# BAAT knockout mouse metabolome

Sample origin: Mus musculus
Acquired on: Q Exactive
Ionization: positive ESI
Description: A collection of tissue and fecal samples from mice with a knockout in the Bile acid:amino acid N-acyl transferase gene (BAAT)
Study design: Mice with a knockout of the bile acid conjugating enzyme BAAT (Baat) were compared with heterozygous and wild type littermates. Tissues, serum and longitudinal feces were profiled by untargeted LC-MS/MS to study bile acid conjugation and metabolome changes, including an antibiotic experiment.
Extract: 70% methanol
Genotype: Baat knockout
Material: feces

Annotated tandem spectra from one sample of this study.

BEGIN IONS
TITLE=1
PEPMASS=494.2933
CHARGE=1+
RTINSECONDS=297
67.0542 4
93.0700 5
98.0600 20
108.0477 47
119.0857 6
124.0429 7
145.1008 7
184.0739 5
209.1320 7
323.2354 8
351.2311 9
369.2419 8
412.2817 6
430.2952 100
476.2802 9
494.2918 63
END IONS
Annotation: Likely formula C27H43NO5S ([M+H]+, ion C27H44NO5S+).
Peaks:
- 494.2918 = C27H44NO5S+ (precursor)
- 430.2952 = C26H40NO4+ (CH4OS lost)
- 369.2419 = C24H33O3+
- 351.2311 = C24H31O2+
- 323.2354 = C23H31O+
- 209.1320 = C16H17+
- 145.1008 = C11H13+
- 124.0429 = C3H10NO2S+
- 119.0857 = C9H11+
- 108.0477 = C3H10NOS+
- 98.0600 = C5H8NO+
- 93.0700 = C7H9+
- 67.0542 = C5H7+
Possible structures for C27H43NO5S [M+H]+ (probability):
- 19% CC(CCC(=O)NCCS(C)=O)C1CCC2C3C(=O)CC4CC(O)CCC4(C)C3CC(=O)C12C (in silico)
- 81% none of these

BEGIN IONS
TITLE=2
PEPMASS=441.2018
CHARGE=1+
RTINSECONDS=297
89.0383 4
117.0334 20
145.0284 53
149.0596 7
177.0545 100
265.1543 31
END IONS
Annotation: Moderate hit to Diferuloyl putrescine, COc1cc(C=CC(=O)NCCCCNC(=O)C=Cc2ccc(O)c(OC)c2)ccc1O; C24H28N2O6 as [M+H]+. The formula is firmer than the structure.
Peaks:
- 265.1543 = C14H21N2O3+
- 177.0545 = C10H9O3+
- 149.0596 = C9H9O2+
- 145.0284 = C9H5O2+
- 117.0334 = C8H5O+

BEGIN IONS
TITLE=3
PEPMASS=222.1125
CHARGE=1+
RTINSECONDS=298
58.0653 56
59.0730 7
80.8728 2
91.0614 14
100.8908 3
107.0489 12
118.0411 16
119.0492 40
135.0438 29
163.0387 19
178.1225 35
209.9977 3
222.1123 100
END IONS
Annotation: Ion formula C12H16NO3+; adduct and structure open.
Peaks:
- 222.1123 = C12H16NO3+ (precursor)
- 178.1225 = C11H16NO+ (CO2 lost)
- 163.0387 = C9H7O3+ (C3H9N lost)
- 135.0438 = C8H7O2+ (C4H9NO lost)
- 119.0492 = C8H7O+
- 118.0411 = C8H6O+•
- 107.0489 = C7H7O+
- 58.0653 = C3H8N+

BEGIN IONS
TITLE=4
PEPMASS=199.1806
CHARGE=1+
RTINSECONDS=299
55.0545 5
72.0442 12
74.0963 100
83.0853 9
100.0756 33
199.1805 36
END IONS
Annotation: Likely formula C11H22N2O ([M+H]+, ion C11H23N2O+). Class: Organic carbonic acids and derivatives.
Peaks:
- 199.1805 = C11H23N2O+ (precursor)
- 100.0756 = C5H10NO+ (C6H13N lost)
- 83.0853 = C6H11+
- 74.0963 = C4H12N+
- 72.0442 = C3H6NO+
- 55.0545 = C4H7+
Possible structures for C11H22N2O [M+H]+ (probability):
- 20% 3-cyclohexyl-1,1-diethylurea, CCN(CC)C(=O)NC1CCCCC1
- 80% none of these

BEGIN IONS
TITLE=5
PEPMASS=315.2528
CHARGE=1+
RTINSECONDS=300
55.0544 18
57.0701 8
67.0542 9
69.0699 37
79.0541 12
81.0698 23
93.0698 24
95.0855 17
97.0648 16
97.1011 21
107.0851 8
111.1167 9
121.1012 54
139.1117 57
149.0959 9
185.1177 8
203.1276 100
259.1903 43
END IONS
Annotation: Putatively Dibutyl sebacate (C18H34O4, [M+H]+): CCCCOC(=O)CCCCCCCCC(=O)OCCCC. Class: Lipids and lipid-like molecules > Fatty Acyls.
Peaks:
- 259.1903 = C14H27O4+ (piece *OC(=O)CCCCCCCCC(=O)OCCCC)
- 203.1276 = C10H19O4+
- 185.1177 = C10H17O3+
- 149.0959 = C10H13O+
- 139.1117 = C9H15O+
- 121.1012 = C9H13+
- 111.1167 = C8H15+
- 107.0851 = C8H11+
- 97.1011 = C7H13+
- 97.0648 = C6H9O+
- 95.0855 = C7H11+
- 93.0698 = C7H9+
- 81.0698 = C6H9+
- 79.0541 = C6H7+
- 69.0699 = C5H9+
- 67.0542 = C5H7+
- 57.0701 = C4H9+ (piece *CCCC)
- 55.0544 = C4H7+

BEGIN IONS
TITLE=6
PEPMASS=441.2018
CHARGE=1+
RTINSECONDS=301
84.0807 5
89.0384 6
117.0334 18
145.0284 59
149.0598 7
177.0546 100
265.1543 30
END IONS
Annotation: Tentative: Diferuloyl putrescine (C24H28N2O6, [M+H]+), COc1cc(C=CC(=O)NCCCCNC(=O)C=Cc2ccc(O)c(OC)c2)ccc1O, or a close isomer. Compound class: Phenols.
Peaks:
- 265.1543 = C14H21N2O3+
- 177.0546 = C10H9O3+
- 149.0598 = C9H9O2+
- 145.0284 = C9H5O2+
- 117.0334 = C8H5O+

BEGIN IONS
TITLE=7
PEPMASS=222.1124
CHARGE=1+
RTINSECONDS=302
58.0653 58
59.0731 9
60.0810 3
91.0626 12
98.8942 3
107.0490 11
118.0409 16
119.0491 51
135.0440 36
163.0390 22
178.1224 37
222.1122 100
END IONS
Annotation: Ion formula C12H16NO3+; adduct and structure open.
Peaks:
- 222.1122 = C12H16NO3+ (precursor)
- 178.1224 = C11H16NO+ (CO2 lost)
- 163.0390 = C9H7O3+ (C3H9N lost)
- 135.0440 = C8H7O2+ (C4H9NO lost)
- 119.0491 = C8H7O+
- 118.0409 = C8H6O+•
- 107.0490 = C7H7O+
- 60.0810 = C3H10N+
- 58.0653 = C3H8N+

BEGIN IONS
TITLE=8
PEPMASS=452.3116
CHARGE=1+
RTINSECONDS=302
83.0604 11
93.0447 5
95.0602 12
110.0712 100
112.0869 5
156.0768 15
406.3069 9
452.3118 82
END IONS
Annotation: Likely formula C24H41N3O5 ([M+H]+, ion C24H42N3O5+).
Peaks:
- 452.3118 = C24H42N3O5+ (precursor)
- 406.3069 = C23H40N3O3+ (CH2O2 lost)
- 156.0768 = C6H10N3O2+
- 112.0869 = C5H10N3+
- 110.0712 = C5H8N3+
- 95.0602 = C5H7N2+
- 93.0447 = C5H5N2+
- 83.0604 = C4H7N2+
Possible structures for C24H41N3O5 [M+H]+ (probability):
- 9% O=C(O)CCCCCCCCCCCCCCCCC(=O)NC(Cc1cnc[nH]1)C(=O)O (in silico)
- 5% O=C(CCCCCCCC1OC1CCCCCCCCO)NC(Cc1cnc[nH]1)C(=O)O (in silico)
- 86% none of these

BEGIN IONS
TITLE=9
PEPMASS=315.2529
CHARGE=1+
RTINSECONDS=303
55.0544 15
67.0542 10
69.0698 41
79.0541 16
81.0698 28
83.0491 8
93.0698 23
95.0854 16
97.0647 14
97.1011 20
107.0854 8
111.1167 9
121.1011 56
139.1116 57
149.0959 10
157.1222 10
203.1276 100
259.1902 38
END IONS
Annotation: [M+H]+, C18H34O4, CCCCOC(=O)CCCCCCCCC(=O)OCCCC, Dibutyl sebacate [level 2].
Peaks:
- 259.1902 = C14H27O4+ (piece *OC(=O)CCCCCCCCC(=O)OCCCC)
- 203.1276 = C10H19O4+
- 157.1222 = C9H17O2+ (piece *CCCCC(=O)OCCCC)
- 149.0959 = C10H13O+
- 139.1116 = C9H15O+
- 121.1011 = C9H13+
- 111.1167 = C8H15+
- 107.0854 = C8H11+
- 97.1011 = C7H13+
- 97.0647 = C6H9O+
- 95.0854 = C7H11+
- 93.0698 = C7H9+
- 83.0491 = C5H7O+
- 81.0698 = C6H9+
- 79.0541 = C6H7+
- 69.0698 = C5H9+
- 67.0542 = C5H7+
- 55.0544 = C4H7+

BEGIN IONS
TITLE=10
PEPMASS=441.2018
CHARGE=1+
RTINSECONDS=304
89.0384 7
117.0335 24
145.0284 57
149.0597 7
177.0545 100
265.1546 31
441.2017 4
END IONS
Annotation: Tentative: Diferuloyl putrescine (C24H28N2O6, [M+H]+), COc1cc(C=CC(=O)NCCCCNC(=O)C=Cc2ccc(O)c(OC)c2)ccc1O, or a close isomer. (Benzenoids / Phenols).
Peaks:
- 441.2017 = C24H29N2O6+ (precursor)
- 265.1546 = C14H21N2O3+
- 177.0545 = C10H9O3+
- 149.0597 = C9H9O2+
- 145.0284 = C9H5O2+
- 117.0335 = C8H5O+

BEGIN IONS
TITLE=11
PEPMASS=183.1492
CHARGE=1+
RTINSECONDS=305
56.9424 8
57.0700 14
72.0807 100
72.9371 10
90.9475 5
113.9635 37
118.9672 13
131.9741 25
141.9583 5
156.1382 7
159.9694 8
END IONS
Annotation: Ion formula C10H19N2O+; adduct and structure open. May be an in-source fragment.
Peaks:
- 156.1382 = C9H18NO+ (HCN lost)
- 72.0807 = C4H10N+
- 57.0700 = C4H9+

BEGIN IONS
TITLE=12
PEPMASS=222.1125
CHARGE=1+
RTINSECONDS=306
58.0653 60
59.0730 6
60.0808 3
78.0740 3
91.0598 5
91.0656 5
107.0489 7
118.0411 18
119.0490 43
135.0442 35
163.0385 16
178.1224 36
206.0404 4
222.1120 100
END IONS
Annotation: Ion formula C12H16NO3+; adduct and structure open.
Peaks:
- 222.1120 = C12H16NO3+ (precursor)
- 178.1224 = C11H16NO+ (CO2 lost)
- 163.0385 = C9H7O3+ (C3H9N lost)
- 135.0442 = C8H7O2+ (C4H9NO lost)
- 119.0490 = C8H7O+
- 118.0411 = C8H6O+•
- 107.0489 = C7H7O+
- 60.0808 = C3H10N+
- 58.0653 = C3H8N+

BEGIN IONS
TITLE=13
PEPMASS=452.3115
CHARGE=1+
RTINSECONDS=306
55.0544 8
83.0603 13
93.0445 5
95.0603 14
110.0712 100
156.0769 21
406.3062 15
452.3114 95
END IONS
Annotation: Likely formula C24H41N3O5 ([M+H]+, ion C24H42N3O5+). Class: Carboxylic acids and derivatives.
Peaks:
- 452.3114 = C24H42N3O5+ (precursor)
- 406.3062 = C23H40N3O3+ (CH2O2 lost)
- 156.0769 = C6H10N3O2+
- 110.0712 = C5H8N3+
- 95.0603 = C5H7N2+
- 93.0445 = C5H5N2+
- 83.0603 = C4H7N2+
- 55.0544 = C4H7+
Possible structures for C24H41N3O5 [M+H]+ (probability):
- 9% O=C(O)CCCCCCCCCCCCCCCCC(=O)NC(Cc1cnc[nH]1)C(=O)O (in silico)
- 5% O=C(CCCCCCCC1OC1CCCCCCCCO)NC(Cc1cnc[nH]1)C(=O)O (in silico)
- 86% none of these

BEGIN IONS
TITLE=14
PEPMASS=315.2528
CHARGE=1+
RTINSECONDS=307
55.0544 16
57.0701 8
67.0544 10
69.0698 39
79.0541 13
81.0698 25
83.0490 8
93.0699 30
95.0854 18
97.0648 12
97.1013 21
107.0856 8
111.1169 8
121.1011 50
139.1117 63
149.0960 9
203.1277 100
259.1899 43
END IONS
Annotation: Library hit: Dibutyl sebacate; C18H34O4; [M+H]+; C(CCCCCCCC(=O)OCCCC)C(=O)OCCCC.
Peaks:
- 259.1899 = C14H27O4+ (piece *OC(=O)CCCCCCCCC(=O)OCCCC)
- 203.1277 = C10H19O4+
- 149.0960 = C10H13O+
- 139.1117 = C9H15O+
- 121.1011 = C9H13+
- 111.1169 = C8H15+
- 107.0856 = C8H11+
- 97.1013 = C7H13+
- 97.0648 = C6H9O+
- 95.0854 = C7H11+
- 93.0699 = C7H9+
- 83.0490 = C5H7O+
- 81.0698 = C6H9+
- 79.0541 = C6H7+
- 69.0698 = C5H9+
- 67.0544 = C5H7+
- 57.0701 = C4H9+ (piece *CCCC)
- 55.0544 = C4H7+

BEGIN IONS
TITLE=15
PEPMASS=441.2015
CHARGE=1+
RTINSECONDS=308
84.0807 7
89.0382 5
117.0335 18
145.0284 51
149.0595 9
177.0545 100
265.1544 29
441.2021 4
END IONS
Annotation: Level 3: C24H28N2O6 | [M+H]+ | Diferuloyl putrescine or isomer | c1(C=CC(=O)NCCCCNC(=O)C=Cc2ccc(O)c(OC)c2)ccc(O)c(OC)c1. Belongs to Benzenoids / Phenols.
Peaks:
- 441.2021 = C24H29N2O6+ (precursor)
- 265.1544 = C14H21N2O3+
- 177.0545 = C10H9O3+
- 149.0595 = C9H9O2+
- 145.0284 = C9H5O2+
- 117.0335 = C8H5O+

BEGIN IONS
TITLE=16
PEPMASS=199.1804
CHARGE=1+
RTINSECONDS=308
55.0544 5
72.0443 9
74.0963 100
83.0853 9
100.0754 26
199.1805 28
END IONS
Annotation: Likely formula C11H22N2O ([M+H]+, ion C11H23N2O+). Class: Organic carbonic acids and derivatives.
Peaks:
- 199.1805 = C11H23N2O+ (precursor)
- 100.0754 = C5H10NO+ (C6H13N lost)
- 83.0853 = C6H11+
- 74.0963 = C4H12N+
- 72.0443 = C3H6NO+
- 55.0544 = C4H7+
Possible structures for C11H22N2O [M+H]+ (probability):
- 20% 3-cyclohexyl-1,1-diethylurea, CCN(CC)C(=O)NC1CCCCC1
- 80% none of these

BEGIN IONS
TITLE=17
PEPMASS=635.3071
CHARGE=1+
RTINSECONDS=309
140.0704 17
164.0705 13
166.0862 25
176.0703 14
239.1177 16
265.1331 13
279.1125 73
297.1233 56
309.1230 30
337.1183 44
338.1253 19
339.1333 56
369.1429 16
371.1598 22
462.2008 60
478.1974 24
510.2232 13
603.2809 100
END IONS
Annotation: Likely formula C34H42N4O8 ([M+H]+, ion C34H43N4O8+). Class: Tetrapyrroles and derivatives.
Peaks:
- 603.2809 = C33H39N4O7+ (CH4O lost)
- 510.2232 = C27H32N3O7+
- 478.1974 = C26H28N3O6+
- 462.2008 = C26H28N3O5+
- 371.1598 = C20H23N2O5+
- 369.1429 = C20H21N2O5+
- 339.1333 = C19H19N2O4+
- 338.1253 = C19H18N2O4+•
- 337.1183 = C19H17N2O4+
- 309.1230 = C18H17N2O3+
- 297.1233 = C17H17N2O3+
- 279.1125 = C17H15N2O2+
- 265.1331 = C17H17N2O+
- 239.1177 = C15H15N2O+
- 176.0703 = C10H10NO2+
- 166.0862 = C9H12NO2+
- 164.0705 = C9H10NO2+
- 140.0704 = C7H10NO2+
Possible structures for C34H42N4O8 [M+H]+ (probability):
- 7% CCC1=C(C)C(=O)NC1Cc1[nH]c2c(c1C)C(=O)C(C(=O)OC)C2c1[nH]c(CC2NC(=O)C(CCO)=C2C)c(C)c1CCC(=O)O (in silico)
- 3% C=CC1=C(C)C(Cc2[nH]c(C3c4[nH]c(CC5NC(=O)C(C)C5CCO)c(C)c4C(=O)C3C(=O)OC)c(CCC(=O)O)c2C)NC1=O (in silico)
- 90% none of these

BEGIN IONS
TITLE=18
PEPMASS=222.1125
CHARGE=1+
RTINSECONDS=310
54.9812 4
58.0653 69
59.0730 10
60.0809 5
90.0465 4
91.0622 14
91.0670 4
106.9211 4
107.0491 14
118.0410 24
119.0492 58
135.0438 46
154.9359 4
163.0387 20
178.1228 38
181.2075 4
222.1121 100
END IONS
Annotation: Ion formula C12H16NO3+; adduct and structure open.
Peaks:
- 222.1121 = C12H16NO3+ (precursor)
- 178.1228 = C11H16NO+ (CO2 lost)
- 163.0387 = C9H7O3+ (C3H9N lost)
- 135.0438 = C8H7O2+ (C4H9NO lost)
- 119.0492 = C8H7O+
- 118.0410 = C8H6O+•
- 107.0491 = C7H7O+
- 60.0809 = C3H10N+
- 58.0653 = C3H8N+

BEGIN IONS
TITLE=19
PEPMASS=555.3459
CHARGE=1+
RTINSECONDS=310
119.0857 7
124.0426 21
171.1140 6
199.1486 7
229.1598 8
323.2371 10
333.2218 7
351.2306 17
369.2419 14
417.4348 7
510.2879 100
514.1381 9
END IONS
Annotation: Ion formula C29H51N2O6S+; adduct and structure open. This ion alone may not settle the call.
Peaks:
- 510.2879 = C27H44NO6S+ (C2H7N lost)
- 369.2419 = C16H37N2O5S+
- 351.2306 = C16H35N2O4S+
- 323.2371 = C15H35N2O3S+
- 199.1486 = C15H19+
- 124.0426 = C3H10NO2S+
- 119.0857 = C9H11+

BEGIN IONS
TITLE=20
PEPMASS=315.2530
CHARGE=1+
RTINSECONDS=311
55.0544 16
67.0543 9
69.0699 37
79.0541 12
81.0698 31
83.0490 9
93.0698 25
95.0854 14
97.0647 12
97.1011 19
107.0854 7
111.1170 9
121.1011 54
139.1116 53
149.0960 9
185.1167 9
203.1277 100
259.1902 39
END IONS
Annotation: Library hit: Dibutyl sebacate; C18H34O4; [M+H]+; CCCCOC(=O)CCCCCCCCC(=O)OCCCC. (Lipids and lipid-like molecules > Fatty Acyls).
Peaks:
- 259.1902 = C14H27O4+ (piece *OC(=O)CCCCCCCCC(=O)OCCCC)
- 203.1277 = C10H19O4+
- 185.1167 = C10H17O3+
- 149.0960 = C10H13O+
- 139.1116 = C9H15O+
- 121.1011 = C9H13+
- 111.1170 = C8H15+
- 107.0854 = C8H11+
- 97.1011 = C7H13+
- 97.0647 = C6H9O+
- 95.0854 = C7H11+
- 93.0698 = C7H9+
- 83.0490 = C5H7O+
- 81.0698 = C6H9+
- 79.0541 = C6H7+
- 69.0699 = C5H9+
- 67.0543 = C5H7+
- 55.0544 = C4H7+

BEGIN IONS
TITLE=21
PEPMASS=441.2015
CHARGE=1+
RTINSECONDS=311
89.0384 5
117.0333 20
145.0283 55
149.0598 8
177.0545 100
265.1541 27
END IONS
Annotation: Tentative: Diferuloyl putrescine (C24H28N2O6, [M+H]+), COc1cc(C=CC(=O)NCCCCNC(=O)C=Cc2ccc(O)c(OC)c2)ccc1O, or a close isomer. Class: Phenols.
Peaks:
- 265.1541 = C14H21N2O3+
- 177.0545 = C10H9O3+
- 149.0598 = C9H9O2+
- 145.0283 = C9H5O2+
- 117.0333 = C8H5O+

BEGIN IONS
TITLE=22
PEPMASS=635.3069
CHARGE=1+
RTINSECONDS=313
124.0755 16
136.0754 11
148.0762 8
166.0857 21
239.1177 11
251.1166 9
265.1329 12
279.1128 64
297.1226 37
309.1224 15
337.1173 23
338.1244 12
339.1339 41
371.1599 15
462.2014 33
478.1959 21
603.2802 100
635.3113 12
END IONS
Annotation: Likely formula C34H42N4O8 ([M+H]+, ion C34H43N4O8+). Class: Tetrapyrroles and derivatives.
Peaks:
- 635.3113 = C34H43N4O8+ (precursor)
- 603.2802 = C33H39N4O7+ (CH4O lost)
- 478.1959 = C26H28N3O6+
- 462.2014 = C26H28N3O5+
- 371.1599 = C20H23N2O5+
- 339.1339 = C19H19N2O4+
- 338.1244 = C16H20NO7+
- 337.1173 = C19H17N2O4+
- 309.1224 = C18H17N2O3+
- 297.1226 = C17H17N2O3+
- 279.1128 = C17H15N2O2+
- 265.1329 = C17H17N2O+
- 239.1177 = C15H15N2O+
- 166.0857 = C9H12NO2+
- 148.0762 = C9H10NO+
- 136.0754 = C8H10NO+
- 124.0755 = C7H10NO+
Possible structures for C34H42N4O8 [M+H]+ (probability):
- 7% CCC1=C(C)C(=O)NC1Cc1[nH]c2c(c1C)C(=O)C(C(=O)OC)C2c1[nH]c(CC2NC(=O)C(CCO)=C2C)c(C)c1CCC(=O)O (in silico)
- 3% C=CC1=C(C)C(Cc2[nH]c(C3c4[nH]c(CC5NC(=O)C(C)C5CCO)c(C)c4C(=O)C3C(=O)OC)c(CCC(=O)O)c2C)NC1=O (in silico)
- 90% none of these

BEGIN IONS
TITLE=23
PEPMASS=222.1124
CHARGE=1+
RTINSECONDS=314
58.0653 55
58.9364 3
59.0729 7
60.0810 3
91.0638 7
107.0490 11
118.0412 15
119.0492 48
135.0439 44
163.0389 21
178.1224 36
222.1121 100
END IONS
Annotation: Ion formula C12H16NO3+; adduct and structure open.
Peaks:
- 222.1121 = C12H16NO3+ (precursor)
- 178.1224 = C11H16NO+ (CO2 lost)
- 163.0389 = C9H7O3+ (C3H9N lost)
- 135.0439 = C8H7O2+ (C4H9NO lost)
- 119.0492 = C8H7O+
- 118.0412 = C8H6O+•
- 107.0490 = C7H7O+
- 60.0810 = C3H10N+
- 58.0653 = C3H8N+

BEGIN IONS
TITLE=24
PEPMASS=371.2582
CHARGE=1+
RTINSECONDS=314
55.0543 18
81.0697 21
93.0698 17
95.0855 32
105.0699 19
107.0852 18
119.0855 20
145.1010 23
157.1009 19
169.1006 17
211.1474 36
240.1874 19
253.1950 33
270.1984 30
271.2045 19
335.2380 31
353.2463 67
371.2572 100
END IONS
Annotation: Ion formula C24H35O3+; adduct and structure open. Class: Steroids and steroid derivatives.
Peaks:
- 371.2572 = C24H35O3+ (precursor)
- 353.2463 = C24H33O2+ (H2O lost)
- 271.2045 = C19H27O+
- 270.1984 = C19H26O+•
- 253.1950 = C19H25+
- 240.1874 = C18H24+•
- 211.1474 = C16H19+
- 169.1006 = C13H13+
- 157.1009 = C12H13+
- 145.1010 = C11H13+
- 119.0855 = C9H11+
- 107.0852 = C8H11+
- 105.0699 = C8H9+
- 95.0855 = C7H11+
- 93.0698 = C7H9+
- 81.0697 = C6H9+
- 55.0543 = C4H7+

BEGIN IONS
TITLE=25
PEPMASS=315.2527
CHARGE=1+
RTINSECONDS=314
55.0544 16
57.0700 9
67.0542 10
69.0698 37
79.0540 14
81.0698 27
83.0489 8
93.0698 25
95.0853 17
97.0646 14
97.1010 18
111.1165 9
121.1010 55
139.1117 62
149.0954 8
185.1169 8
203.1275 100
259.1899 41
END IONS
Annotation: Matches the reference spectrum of Dibutyl sebacate. Formula C18H34O4, ion [M+H]+, structure CCCCOC(=O)CCCCCCCCC(=O)OCCCC.
Peaks:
- 259.1899 = C14H27O4+ (piece *OC(=O)CCCCCCCCC(=O)OCCCC)
- 203.1275 = C10H19O4+
- 185.1169 = C10H17O3+
- 149.0954 = C10H13O+
- 139.1117 = C9H15O+
- 121.1010 = C9H13+
- 111.1165 = C8H15+
- 97.1010 = C7H13+
- 97.0646 = C6H9O+
- 95.0853 = C7H11+
- 93.0698 = C7H9+
- 83.0489 = C5H7O+
- 81.0698 = C6H9+
- 79.0540 = C6H7+
- 69.0698 = C5H9+
- 67.0542 = C5H7+
- 57.0700 = C4H9+ (piece *CCCC)
- 55.0544 = C4H7+

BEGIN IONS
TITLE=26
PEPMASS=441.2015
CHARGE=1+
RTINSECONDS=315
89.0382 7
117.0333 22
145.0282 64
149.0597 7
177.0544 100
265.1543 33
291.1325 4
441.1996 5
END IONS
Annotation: [M+H]+ of C24H28N2O6. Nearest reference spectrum Diferuloyl putrescine, COc1cc(C=CC(=O)NCCCCNC(=O)C=Cc2ccc(O)c(OC)c2)ccc1O; the fit is partial, so an isomer is as likely.
Peaks:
- 441.1996 = C24H29N2O6+ (precursor)
- 265.1543 = C14H21N2O3+
- 177.0544 = C10H9O3+
- 149.0597 = C9H9O2+
- 145.0282 = C9H5O2+
- 117.0333 = C8H5O+

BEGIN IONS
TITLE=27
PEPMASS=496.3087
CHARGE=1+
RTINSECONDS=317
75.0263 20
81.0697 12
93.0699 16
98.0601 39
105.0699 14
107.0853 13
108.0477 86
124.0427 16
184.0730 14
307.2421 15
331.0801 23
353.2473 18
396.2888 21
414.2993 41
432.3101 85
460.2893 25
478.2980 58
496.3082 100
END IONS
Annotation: Ion formula C27H46NO5S+; adduct and structure open. Class: Steroids and steroid derivatives.
Peaks:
- 496.3082 = C27H46NO5S+ (precursor)
- 478.2980 = C27H44NO4S+ (H2O lost)
- 460.2893 = C27H42NO3S+ (2 H2O lost)
- 432.3101 = C26H42NO4+ (CH4OS lost)
- 414.2993 = C26H40NO3+ (CH6O2S lost)
- 396.2888 = C26H38NO2+
- 353.2473 = C24H33O2+
- 184.0730 = C9H12O4+•
- 124.0427 = C3H10NO2S+
- 108.0477 = C3H10NOS+
- 107.0853 = C8H11+
- 105.0699 = C8H9+
- 98.0601 = C5H8NO+
- 93.0699 = C7H9+
- 81.0697 = C6H9+
- 75.0263 = C3H7S+

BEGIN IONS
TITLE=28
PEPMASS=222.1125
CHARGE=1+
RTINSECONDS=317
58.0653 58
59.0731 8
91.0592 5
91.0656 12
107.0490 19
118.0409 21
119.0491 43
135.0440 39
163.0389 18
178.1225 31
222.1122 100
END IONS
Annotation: Ion formula C12H16NO3+; adduct and structure open.
Peaks:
- 222.1122 = C12H16NO3+ (precursor)
- 178.1225 = C11H16NO+ (CO2 lost)
- 163.0389 = C9H7O3+ (C3H9N lost)
- 135.0440 = C8H7O2+ (C4H9NO lost)
- 119.0491 = C8H7O+
- 118.0409 = C8H6O+•
- 107.0490 = C7H7O+
- 58.0653 = C3H8N+

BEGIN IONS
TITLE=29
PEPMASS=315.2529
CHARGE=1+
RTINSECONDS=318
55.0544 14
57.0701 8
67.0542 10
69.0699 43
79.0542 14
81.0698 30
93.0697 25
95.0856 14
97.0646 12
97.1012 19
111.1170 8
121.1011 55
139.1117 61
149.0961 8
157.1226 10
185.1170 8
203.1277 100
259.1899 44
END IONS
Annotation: Putatively Dibutyl sebacate (C18H34O4, [M+H]+): CCCCOC(=O)CCCCCCCCC(=O)OCCCC.
Peaks:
- 259.1899 = C14H27O4+ (piece *OC(=O)CCCCCCCCC(=O)OCCCC)
- 203.1277 = C10H19O4+
- 185.1170 = C10H17O3+
- 157.1226 = C9H17O2+ (piece *CCCCC(=O)OCCCC)
- 149.0961 = C10H13O+
- 139.1117 = C9H15O+
- 121.1011 = C9H13+
- 111.1170 = C8H15+
- 97.1012 = C7H13+
- 97.0646 = C6H9O+
- 95.0856 = C7H11+
- 93.0697 = C7H9+
- 81.0698 = C6H9+
- 79.0542 = C6H7+
- 69.0699 = C5H9+
- 67.0542 = C5H7+
- 57.0701 = C4H9+ (piece *CCCC)
- 55.0544 = C4H7+
